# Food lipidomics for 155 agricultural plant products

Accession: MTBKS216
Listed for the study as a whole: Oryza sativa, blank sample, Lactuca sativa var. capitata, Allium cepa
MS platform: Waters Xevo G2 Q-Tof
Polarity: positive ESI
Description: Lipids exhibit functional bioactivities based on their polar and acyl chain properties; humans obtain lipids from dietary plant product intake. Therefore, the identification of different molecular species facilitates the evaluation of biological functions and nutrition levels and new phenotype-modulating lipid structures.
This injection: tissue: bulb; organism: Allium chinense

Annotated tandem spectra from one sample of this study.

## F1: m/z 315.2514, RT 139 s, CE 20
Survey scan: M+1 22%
(105.0595 9) (120.0909 12) (121.1018 100)[C9H13+] (122.0988 17) (139.1097 49) (157.0806 8) (157.1270 18) (174.9815 13) (185.1158 34)[C10H17O3+] (188.0868 9)
Result: Composition C18H35O4+; not identified further.
Chance of each structure for C18H34O4 [M+H]+: 0.09 Dibutyl sebacate, CCCCOC(=O)CCCCCCCCC(=O)OCCCC; 0.07 10-octoxy-10-oxodecanoic acid, CCCCCCCCOC(=O)CCCCCCCCC(=O)O; 0.84 something else

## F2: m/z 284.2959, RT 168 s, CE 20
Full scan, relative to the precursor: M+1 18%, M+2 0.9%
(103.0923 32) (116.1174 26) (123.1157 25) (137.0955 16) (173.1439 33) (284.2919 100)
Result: Unassigned.

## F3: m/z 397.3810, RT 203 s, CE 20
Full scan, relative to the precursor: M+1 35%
(101.9887 30) (107.0868 30)[C8H11+] (109.1020 29)[C8H13+] (133.1006 21)[C10H13+] (135.1186 42)[C10H15+] (147.1051 51) (147.1169 100)[C11H15+] (149.1369 22) (175.1494 21)[C13H19+] (217.1586 19)
Result: Composition C29H49+; not identified further. Possibly formed in the source.

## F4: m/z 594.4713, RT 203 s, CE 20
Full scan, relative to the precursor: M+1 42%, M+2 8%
(135.1164 13)[C10H15+] (137.1345 7) (147.1161 14)[C11H15+] (161.1199 9) (161.1366 12) (175.1477 17)[C13H19+] (189.1595 11) (217.2005 14) (397.3799 100)[C29H49+] (398.3874 44)
Result: Ion C35H64NO6+, likely [M+NH4]+ of C35H60O6; structure open.

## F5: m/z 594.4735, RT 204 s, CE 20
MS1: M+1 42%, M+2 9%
(119.0908 10) (135.1173 13)[C10H15+] (147.1191 17) (161.1316 12)[C12H17+] (175.1479 16)[C13H19+] (215.1801 12)[C16H23+] (243.2034 6) (397.3789 100)[C29H49+] (397.4066 9)[C26H53O2+] (398.3884 20)
Result: [M+NH4]+ of C35H60O6: Daucosterol, CCC(CCC(C)C1CCC2C3CC=C4CC(OC5OC(CO)C(O)C(O)C5O)CCC4(C)C3CCC12C)C(C)C, or an isomer much like it.
Chance of each structure for C35H60O6 [M+NH4]+: 0.33 Daucosterol, CCC(CCC(C)C1CCC2C3CC=C4CC(OC5OC(CO)C(O)C(O)C5O)CCC4(C)C3CCC12C)C(C)C; 0.06 CCC(CCC(C)C1CCC2(C)C3CC=C4CC(OC5OC(CO)C(O)C(O)C5O)CCC4C3CCC12C)C(C)C; 0.04 CCC(CCC(C)C1CCC2C3CC=C4CC(OC5C(O)C(O)OC(CO)C5O)CCC4(C)C3CCC12C)C(C)C; 0.04 CCC(CCC(C)C1CCC2C3CC=C4C(OC5OC(CO)C(O)C(O)C5O)CCCC4(C)C3CCC12C)C(C)C; 0.53 something else

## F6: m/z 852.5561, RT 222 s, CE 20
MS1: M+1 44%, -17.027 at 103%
(575.5031 100)[C37H67O4+] (576.5052 38) (577.5108 8)
Result: PI 34:2, C43H79O13P, [M+NH4]+; phosphatidylinositol by its class-specific fragments.

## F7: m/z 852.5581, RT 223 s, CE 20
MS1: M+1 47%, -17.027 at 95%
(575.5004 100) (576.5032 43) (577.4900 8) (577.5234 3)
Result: Lipid: PI 34:2 (C43H79O13P, [M+NH4]+).

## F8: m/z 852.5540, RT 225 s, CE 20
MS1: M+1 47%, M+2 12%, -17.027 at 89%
(155.0132 3) (239.2377 4) (564.2725 2) (575.5070 100)[C37H67O4+] (576.5049 55) (577.5068 5) (577.5274 3)
Result: phosphatidylinositol; PI 34:2; C43H79O13P; [M+NH4]+.

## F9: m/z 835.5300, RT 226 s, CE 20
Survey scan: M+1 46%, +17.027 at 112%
(109.1065 2) (239.2392 5)[C16H31O+] (239.2525 5) (259.0760 4) (263.2324 6) (561.2974 3) (575.4724 19) (575.5054 100)[C37H67O4+] (576.5060 51) (577.5139 19)
Result: Ion C43H80O13P+, likely [M+H]+ of C43H79O13P; structure open. Likely class: Glycerophospholipids.

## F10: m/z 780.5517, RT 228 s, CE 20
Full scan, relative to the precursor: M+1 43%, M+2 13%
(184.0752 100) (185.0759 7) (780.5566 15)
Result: Ion C44H79NO8P+, likely [M+H]+ of C44H78NO8P; structure open.

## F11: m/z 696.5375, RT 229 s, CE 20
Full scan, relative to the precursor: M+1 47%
(145.0466 7) (262.2357 18)[C14H32NO3+] (262.2547 100)[C18H32N+] (263.2561 20) (263.3094 8) (516.4722 18)[C34H62NO2+] (516.5001 8)[C31H66NO4+] (517.4846 7)[C31H65O5+] (518.4958 22)[C34H64NO2+] (696.5287 17)
Result: Composition C40H74NO8+; not identified further. Likely class: Sphingolipids.

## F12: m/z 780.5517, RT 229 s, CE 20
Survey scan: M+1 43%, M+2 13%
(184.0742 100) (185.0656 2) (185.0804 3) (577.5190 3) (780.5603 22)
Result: Fragments are those of a phosphatidylcholine. Mass fits PC 36:5, C44H78NO8P, as [M+H]+. Sum composition; the individual chains are not resolved.

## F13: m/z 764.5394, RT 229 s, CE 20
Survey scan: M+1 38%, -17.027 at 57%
(239.2382 4)[C16H31O+] (337.2728 3) (575.5033 100)[C37H67O4+] (576.5037 48) (577.5151 13)
Result: Level 3: PG 34:2 | C40H75O10P | [M+NH4]+.

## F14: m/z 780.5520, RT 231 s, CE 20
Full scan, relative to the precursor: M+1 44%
(184.0755 100)[C12H10NO+] (185.0784 8) (780.5538 25)[precursor]
Result: Ion C44H79NO8P+, likely [M+H]+ of C44H78NO8P; structure open.

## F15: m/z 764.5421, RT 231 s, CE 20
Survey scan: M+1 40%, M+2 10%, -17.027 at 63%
(109.1035 3) (111.1218 4) (313.2859 3) (337.2754 3) (575.4479 2) (575.5024 100)[C37H67O4+] (576.5056 60) (577.5076 17) (714.5144 3)
Result: PG 34:2, C40H75O10P, [M+NH4]+; phosphatidylglycerol (or its isomer BMP) by its class-specific fragments.

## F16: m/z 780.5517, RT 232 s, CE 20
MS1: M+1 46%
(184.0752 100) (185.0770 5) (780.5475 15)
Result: PC 36:5, C44H78NO8P, [M+H]+; phosphatidylcholine by its class-specific fragments.

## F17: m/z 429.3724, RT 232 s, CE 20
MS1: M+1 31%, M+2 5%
(132.0817 17) (149.0953 8)[C10H13O+] (163.1022 6) (163.1140 7) (165.0909 100)[C10H13O2+] (175.0544 9) (176.0812 8) (177.0900 10)[C11H13O2+] (191.1101 17) (219.1409 9)
Result: Composition C29H49O2+; not identified further.

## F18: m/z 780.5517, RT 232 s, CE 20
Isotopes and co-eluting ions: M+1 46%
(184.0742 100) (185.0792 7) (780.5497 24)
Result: [M+H]+ of PC 36:5, C44H78NO8P (rule-based lipid annotation).

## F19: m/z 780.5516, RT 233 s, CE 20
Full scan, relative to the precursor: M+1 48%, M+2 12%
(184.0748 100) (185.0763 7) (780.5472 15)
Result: Ion C44H79NO8P+, likely [M+H]+ of C44H78NO8P; structure open.

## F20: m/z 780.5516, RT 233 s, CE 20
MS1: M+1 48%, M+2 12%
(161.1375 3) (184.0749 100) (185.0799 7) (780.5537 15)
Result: Level 3: PC 36:5 | C44H78NO8P | [M+H]+.

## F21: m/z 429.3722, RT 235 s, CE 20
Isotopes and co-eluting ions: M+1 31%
(109.1030 20) (123.1175 6)[C9H15+] (149.0962 9)[C10H13O+] (163.1136 15) (165.0924 100)[C10H13O2+] (166.0986 16) (177.0952 6) (189.1253 6)[C13H17O+] (191.1114 21) (219.1332 13)
Result: Composition C29H49O2+; not identified further.

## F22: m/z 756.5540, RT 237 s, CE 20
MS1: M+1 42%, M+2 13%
(125.0035 4) (184.0762 100)[C12H10NO+] (185.0814 4) (756.5616 17)[precursor]
Result: Ion C42H79NO8P+, likely [M+H]+ of C42H78NO8P; structure open.

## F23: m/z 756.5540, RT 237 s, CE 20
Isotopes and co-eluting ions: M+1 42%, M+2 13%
(184.0765 100)[C12H10NO+] (185.0764 5) (756.5506 13)[precursor]
Result: Ion C42H79NO8P+, likely [M+H]+ of C42H78NO8P; structure open.

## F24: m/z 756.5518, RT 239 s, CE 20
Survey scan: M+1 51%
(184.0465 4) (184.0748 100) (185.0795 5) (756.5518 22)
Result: phosphatidylcholine; PC 34:3; C42H78NO8P; [M+H]+.

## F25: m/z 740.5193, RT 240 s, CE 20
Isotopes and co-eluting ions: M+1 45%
(109.1028 3) (121.1022 2) (147.1172 3) (163.1463 3) (263.2330 3) (306.2731 2) (599.5049 100)[C39H67O4+] (600.5049 45) (601.5032 8) (601.5308 4)
Result: phosphatidylethanolamine; PE 36:4; C41H74NO8P; [M+H]+.

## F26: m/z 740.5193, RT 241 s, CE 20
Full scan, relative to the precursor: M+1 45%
(107.0853 3) (109.1008 2) (123.1182 3) (245.2225 2) (263.2372 5)[C18H31O+] (306.2810 3) (599.5004 100)[C39H67O4+] (600.5043 46) (601.5144 7) (740.5185 4)[precursor]
Result: [M+H]+ of PE 36:4, C41H74NO8P (rule-based lipid annotation).

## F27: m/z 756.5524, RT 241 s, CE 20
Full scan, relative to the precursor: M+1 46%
(184.0731 100)[C5H15NO4P+] (185.0767 3) (756.5566 23)[precursor]
Result: Level 3: PC 34:3 | C42H78NO8P | [M+H]+.

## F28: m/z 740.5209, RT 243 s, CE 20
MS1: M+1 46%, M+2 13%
(107.0883 2) (109.1035 4) (263.2357 5)[C18H31O+] (306.2767 3) (337.2753 2) (599.5025 100)[C39H67O4+] (600.5037 49) (601.5098 13) (740.5258 3)[precursor]
Result: PE 36:4, C41H74NO8P, [M+H]+; phosphatidylethanolamine by its class-specific fragments.

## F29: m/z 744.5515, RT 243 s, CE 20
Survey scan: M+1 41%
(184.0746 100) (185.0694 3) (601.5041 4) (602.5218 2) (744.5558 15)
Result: Composition C41H79NO8P+; not identified further.

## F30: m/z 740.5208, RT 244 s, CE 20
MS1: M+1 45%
(109.1055 2) (123.1173 3) (306.2912 3) (337.2777 4) (599.4995 100)[C39H67O4+] (600.4057 2) (600.5052 45) (601.5093 9)
Result: [M+H]+ of PE 36:4, C41H74NO8P (rule-based lipid annotation).

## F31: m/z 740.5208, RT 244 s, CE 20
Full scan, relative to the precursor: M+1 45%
(123.1160 5)[C9H15+] (135.1175 3) (163.1465 2) (264.2371 2) (306.2838 3) (599.5026 100)[C39H67O4+] (600.5090 42)[C35H71NO4P+] (601.5124 9)
Result: Lipid: PE 36:4 (C41H74NO8P, [M+H]+).

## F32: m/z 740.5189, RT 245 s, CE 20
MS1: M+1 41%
(107.0859 4) (109.1017 4)[C8H13+] (263.2396 4)[C18H31O+] (306.2719 4) (599.5018 100)[C39H67O4+] (600.4000 4)[C32H59NO7P+] (600.5015 36)[C38H66NO4+] (601.4843 4) (601.5172 4) (740.5251 11)[precursor]
Result: Fragments are those of a phosphatidylethanolamine. Mass fits PE 36:4, C41H74NO8P, as [M+H]+.

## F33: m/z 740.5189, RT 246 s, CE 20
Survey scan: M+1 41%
(105.0666 3) (119.0865 11)[C9H11+] (135.1221 2) (184.0643 2) (246.2142 3) (263.2349 5)[C18H31O+] (589.8614 2) (599.4998 100)[C39H67O4+] (600.5060 47) (601.5021 10)
Result: Level 3: PE 36:4 | C41H74NO8P | [M+H]+.

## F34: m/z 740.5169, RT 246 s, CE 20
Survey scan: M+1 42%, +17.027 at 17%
(121.1114 6) (153.0338 14) (184.0761 5)[C12H10NO+] (245.2183 5) (319.2606 7)[C21H35O2+] (337.2791 7) (599.4877 71) (599.5126 100)[C36H72O4P+] (600.5062 66)[C35H71NO4P+] (601.5212 8)[C39H69O4+]
Result: Composition C41H75NO8P+; not identified further.

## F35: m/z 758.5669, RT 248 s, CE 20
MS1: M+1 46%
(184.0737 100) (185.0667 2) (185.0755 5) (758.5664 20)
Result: Ion C42H81NO8P+, likely [M+H]+ of C42H80NO8P; structure open.

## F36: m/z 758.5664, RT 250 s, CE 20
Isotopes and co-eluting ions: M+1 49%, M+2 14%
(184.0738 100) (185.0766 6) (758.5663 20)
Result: Fragments are those of a phosphatidylcholine. Mass fits PC 34:2, C42H80NO8P, as [M+H]+.

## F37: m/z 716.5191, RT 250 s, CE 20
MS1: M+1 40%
(109.1011 4) (111.1148 4) (123.1194 5) (239.2327 2) (239.2506 3) (282.2569 3) (306.2737 3) (575.5021 100)[C37H67O4+] (576.5059 45) (577.4994 11)
Result: [M+H]+ of PE 34:2, C39H74NO8P (rule-based lipid annotation).

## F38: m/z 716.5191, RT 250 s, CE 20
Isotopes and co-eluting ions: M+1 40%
(109.1019 3) (239.2346 3) (263.2364 3) (306.2734 3) (575.5031 100)[C37H67O4+] (576.5062 40) (576.5253 13) (577.5099 8) (716.5157 3)[precursor]
Result: PE 34:2, C39H74NO8P, [M+H]+; phosphatidylethanolamine by its class-specific fragments.
